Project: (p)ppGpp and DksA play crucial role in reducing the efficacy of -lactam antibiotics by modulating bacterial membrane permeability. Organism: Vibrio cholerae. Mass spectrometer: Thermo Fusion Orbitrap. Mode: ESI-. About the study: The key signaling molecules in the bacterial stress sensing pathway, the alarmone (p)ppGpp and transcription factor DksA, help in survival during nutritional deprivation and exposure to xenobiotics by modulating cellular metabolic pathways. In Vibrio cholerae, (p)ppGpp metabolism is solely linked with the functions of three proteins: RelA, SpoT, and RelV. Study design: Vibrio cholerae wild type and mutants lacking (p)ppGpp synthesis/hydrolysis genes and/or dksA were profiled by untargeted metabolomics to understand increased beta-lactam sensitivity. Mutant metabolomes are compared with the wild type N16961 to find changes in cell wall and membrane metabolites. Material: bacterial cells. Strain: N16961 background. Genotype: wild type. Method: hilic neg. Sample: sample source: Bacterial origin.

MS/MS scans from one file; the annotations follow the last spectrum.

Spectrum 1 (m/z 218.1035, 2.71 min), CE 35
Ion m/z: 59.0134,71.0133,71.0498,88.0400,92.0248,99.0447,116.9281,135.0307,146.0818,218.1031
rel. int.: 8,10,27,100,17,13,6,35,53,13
annotation: C2H3O2-,C3H3O2-,C4H7O-,C3H6NO2-,-,C5H7O2-,-,-,C6H12NO3- (C3H4O2 lost),C9H16NO5- precursor
Spectrum 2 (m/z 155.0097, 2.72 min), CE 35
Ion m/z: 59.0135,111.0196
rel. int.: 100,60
annotation: C2H3O2- (C3N2O2 lost),C4H3N2O2- (CO2 lost)
Spectrum 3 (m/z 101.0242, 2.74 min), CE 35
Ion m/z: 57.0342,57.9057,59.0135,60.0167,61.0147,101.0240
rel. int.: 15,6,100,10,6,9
annotation: C3H5O- (CO2 lost),-,C2H3O2- (C2H2O lost),-,-,C4H5O3- precursor
Spectrum 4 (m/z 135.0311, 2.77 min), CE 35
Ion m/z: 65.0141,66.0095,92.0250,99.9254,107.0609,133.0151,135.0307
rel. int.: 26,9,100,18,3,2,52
annotation: C3HN2- (C2H2N2O lost),-,C4H2N3- (HNCO lost),-,-,-,C5H3N4O- precursor
Spectrum 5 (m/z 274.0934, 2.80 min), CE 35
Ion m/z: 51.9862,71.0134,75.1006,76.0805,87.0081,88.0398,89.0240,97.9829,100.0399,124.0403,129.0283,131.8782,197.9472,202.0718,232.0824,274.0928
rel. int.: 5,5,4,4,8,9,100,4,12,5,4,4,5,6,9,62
annotation: -,C3H3O2-,-,-,C3H3O3-,C3H6NO2-,C3H5O3-,-,C4H6NO2-,C6H6NO2-,-,-,-,C8H12NO5- (C3H4O2 lost),C9H14NO6- (C2H2O lost),C11H16NO7- precursor
Spectrum 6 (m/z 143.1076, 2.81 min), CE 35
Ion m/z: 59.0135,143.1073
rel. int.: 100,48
annotation: C2H3O2- (C6H12 lost),C8H15O2- precursor
Spectrum 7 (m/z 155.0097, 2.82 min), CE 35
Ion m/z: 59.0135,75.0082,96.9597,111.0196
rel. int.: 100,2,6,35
annotation: C2H3O2- (C3N2O2 lost),-,-,C4H3N2O2- (CO2 lost)
Spectrum 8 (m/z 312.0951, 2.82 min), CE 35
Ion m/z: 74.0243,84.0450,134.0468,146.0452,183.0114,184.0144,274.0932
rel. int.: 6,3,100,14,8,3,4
annotation: C2H4NO2-,-,C5H4N5-,C5H8NO4-,-,-,-
Spectrum 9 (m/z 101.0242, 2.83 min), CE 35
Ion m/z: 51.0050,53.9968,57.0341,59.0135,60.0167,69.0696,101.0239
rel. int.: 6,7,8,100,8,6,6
annotation: -,-,C3H5O- (CO2 lost),C2H3O2- (C2H2O lost),-,-,C4H5O3- precursor
Spectrum 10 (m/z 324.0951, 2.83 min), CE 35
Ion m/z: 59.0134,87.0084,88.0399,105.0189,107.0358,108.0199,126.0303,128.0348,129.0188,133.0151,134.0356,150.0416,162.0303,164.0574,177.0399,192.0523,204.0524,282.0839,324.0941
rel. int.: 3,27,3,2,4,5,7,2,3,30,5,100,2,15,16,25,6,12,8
annotation: -,C3H3O3-,-,-,C4H3N4-,C4H2N3O-,C4H4N3O2-,-,-,-,C6H4N3O-,C5H4N5O-,-,C6H6N5O-,C6H9O6-,C7H6N5O2-,C8H6N5O2-,C10H12N5O5- (C2H2O lost),C12H14N5O6- precursor
Spectrum 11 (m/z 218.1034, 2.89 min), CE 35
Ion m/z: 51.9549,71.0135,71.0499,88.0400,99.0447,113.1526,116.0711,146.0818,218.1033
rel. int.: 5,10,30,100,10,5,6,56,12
annotation: -,C3H3O2-,C4H7O- from *C(C)(C)CO,C3H6NO2-,C5H7O2-,-,C5H10NO2-,C6H12NO3- from *NC(=O)C(O)C(C)(C)CO,C9H16NO5- precursor
Spectrum 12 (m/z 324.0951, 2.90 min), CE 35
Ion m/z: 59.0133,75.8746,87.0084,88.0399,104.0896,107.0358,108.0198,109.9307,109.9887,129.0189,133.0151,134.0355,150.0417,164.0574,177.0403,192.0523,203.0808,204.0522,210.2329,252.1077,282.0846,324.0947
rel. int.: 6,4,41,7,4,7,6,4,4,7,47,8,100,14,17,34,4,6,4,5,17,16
annotation: C2H3O2-,-,C3H3O3-,C3H6NO2-,-,C4H3N4-,C4H2N3O-,-,-,C5H5O4-,-,C6H4N3O-,C5H4N5O-,C6H6N5O-,-,C7H6N5O2-,-,C8H6N5O2-,-,-,-,C12H14N5O6- precursor
Spectrum 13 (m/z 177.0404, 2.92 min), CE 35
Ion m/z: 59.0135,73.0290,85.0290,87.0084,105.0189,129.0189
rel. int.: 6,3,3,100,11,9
annotation: C2H3O2- acetate or sugar cross-ring ion,C3H5O2-,C4H5O2- (C2H4O4 lost),C3H3O3- (C3H6O3 lost),-,C5H5O4- (CH4O2 lost)
Spectrum 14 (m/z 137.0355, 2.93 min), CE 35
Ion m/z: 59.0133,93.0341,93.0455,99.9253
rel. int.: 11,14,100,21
annotation: C2H3O2- (C4H2N2 lost),-,C5H5N2- (CO2 lost),-
Spectrum 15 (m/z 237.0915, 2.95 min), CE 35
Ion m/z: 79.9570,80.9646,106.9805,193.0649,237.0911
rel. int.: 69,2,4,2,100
annotation: -,-,C2H3O3S-,-,C8H17N2O4S- precursor
Spectrum 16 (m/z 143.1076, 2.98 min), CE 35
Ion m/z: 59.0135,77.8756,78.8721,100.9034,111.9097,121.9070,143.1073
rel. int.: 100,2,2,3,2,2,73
annotation: C2H3O2- (C6H12 lost),-,-,-,-,-,C8H15O2- precursor
Spectrum 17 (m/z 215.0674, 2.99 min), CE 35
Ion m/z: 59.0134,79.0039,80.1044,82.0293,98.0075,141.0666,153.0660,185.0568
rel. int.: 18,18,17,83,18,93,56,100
annotation: C2H3O2-,CH3O4-,-,C4H4NO-,-,C6H9N2O2- (C2H2O3 lost),C7H9N2O2- (CH2O3 lost),C7H9N2O4- (CH2O lost)
Spectrum 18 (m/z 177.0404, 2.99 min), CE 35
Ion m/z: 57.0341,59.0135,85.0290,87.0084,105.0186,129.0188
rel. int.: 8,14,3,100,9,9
annotation: C3H5O-,C2H3O2- acetate or sugar cross-ring ion,C4H5O2- (C2H4O4 lost),C3H3O3- (C3H6O3 lost),-,C5H5O4- (CH4O2 lost)
Spectrum 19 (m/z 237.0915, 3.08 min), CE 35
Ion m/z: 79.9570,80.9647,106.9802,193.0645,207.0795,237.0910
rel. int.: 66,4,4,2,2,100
annotation: -,HO3S-,C2H3O3S-,C6H13N2O3S- (C2H4O lost),C7H15N2O3S- (CH2O lost),C8H17N2O4S- precursor
Spectrum 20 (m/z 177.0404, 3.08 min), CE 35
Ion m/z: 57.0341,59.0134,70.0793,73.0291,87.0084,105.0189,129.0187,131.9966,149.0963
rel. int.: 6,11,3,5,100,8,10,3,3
annotation: C3H5O-,C2H3O2- acetate or sugar cross-ring ion,-,C3H5O2-,C3H3O3- (C3H6O3 lost),-,C5H5O4- (CH4O2 lost),-,-

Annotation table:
1 (218.1035): The ion is C9H16NO5-.
2 (155.0097): The ion is C5H3N2O4-.
3 (101.0242): The ion is C4H5O3-.
4 (135.0311): The ion is C5H3N4O-.
5 (274.0934): C11H16NO7-; most likely C11H17NO7 as [M-H]-. No structure assigned.
Candidates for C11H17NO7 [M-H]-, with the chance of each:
- CC(O)=NC1C2OCC(O2)C(O)C1OC(C)C(=O)O (0.43)
- CC(=O)NC1C2COC(O2)C(O)C1OC(C)C(=O)O (0.06)
- not listed (0.51)
6 (143.1076): C8H15O2-; most likely C8H16O2 as [M-H]-. No structure assigned.
Candidates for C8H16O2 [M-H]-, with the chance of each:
- Hexyl acetate, CCCCCCOC(C)=O (0.25)
- not listed (0.75)
7 (155.0097): The ion is C5H3N2O4-.
8 (312.0951): The ion is C11H14N5O6-.
9 (101.0242): The ion is C4H5O3-.
10 (324.0951): C12H14N5O6-; most likely C12H15N5O6 as [M-H]-. No structure assigned.
Candidates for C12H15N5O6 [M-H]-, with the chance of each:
- CC(=O)NC1=NC(=O)C2N=CN(C3OC(CO)C(O)C3O)C2=N1 (0.24)
- CC(=O)OCC1OC(n2cnc3c(=O)[nH]c(N)nc32)C(O)C1O (0.04)
- not listed (0.72)
11 (218.1034): pantothenic acid, C9H17NO5, [M-H]-, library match (level 2). SMILES CC(C)(CO)C(O)C(=O)NCCC(=O)O
12 (324.0951): C12H14N5O6-; most likely C12H15N5O6 as [M-H]-. No structure assigned.
Candidates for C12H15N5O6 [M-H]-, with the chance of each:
- CC(=O)NC1=NC(=O)C2N=CN(C3OC(CO)C(O)C3O)C2=N1 (0.24)
- CC(=O)OCC1OC(n2cnc3c(=O)[nH]c(N)nc32)C(O)C1O (0.04)
- not listed (0.72)
13 (177.0404): [M-H]- of 2-keto-3-deoxy-d-gluconic acid (C6H10O6); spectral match. O=C(O)C(=O)CC(O)C(O)CO Co-elutes with 12, which gives this ion as a fragment: possibly formed in the source.
14 (137.0355): The ion is C6H5N2O2-.
15 (237.0915): Best structure, with high confidence: 4-(2-Hydroxyethyl)-1-piperazineethanesulfonic acid, O=S(=O)(O)CCN1CCN(CCO)CC1 (C8H18N2O4S, [M-H]-).
Candidates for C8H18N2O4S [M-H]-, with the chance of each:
- 4-(2-Hydroxyethyl)-1-piperazineethanesulfonic acid, O=S(=O)(O)CCN1CCN(CCO)CC1 (0.94)
- not listed (0.06)
16 (143.1076): C8H15O2-; most likely C8H16O2 as [M-H]-. No structure assigned.
Candidates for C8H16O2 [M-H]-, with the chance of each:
- Hexyl acetate, CCCCCCOC(C)=O (0.23)
- not listed (0.77)
17 (215.0674): C8H11N2O5-; most likely C8H12N2O5 as [M-H]-. No structure assigned.
Candidates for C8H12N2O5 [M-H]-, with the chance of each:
- O=C1CCC(C(=O)NC(CO)C(=O)O)N1 (0.25)
- not listed (0.75)
18 (177.0404): Putatively 2-keto-3-deoxy-d-gluconic acid (C6H10O6, [M-H]-): O=C(O)C(=O)CC(O)C(O)CO
19 (237.0915): 4-(2-Hydroxyethyl)-1-piperazineethanesulfonic acid, C8H18N2O4S, [M-H]-, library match (level 2). SMILES O=S(=O)(O)CCN1CCN(CCO)CC1 Stereochemistry is not determined.
20 (177.0404): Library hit: 2-keto-3-deoxy-d-gluconic acid; C6H10O6; [M-H]-; O=C(O)C(=O)CC(O)C(O)CO.
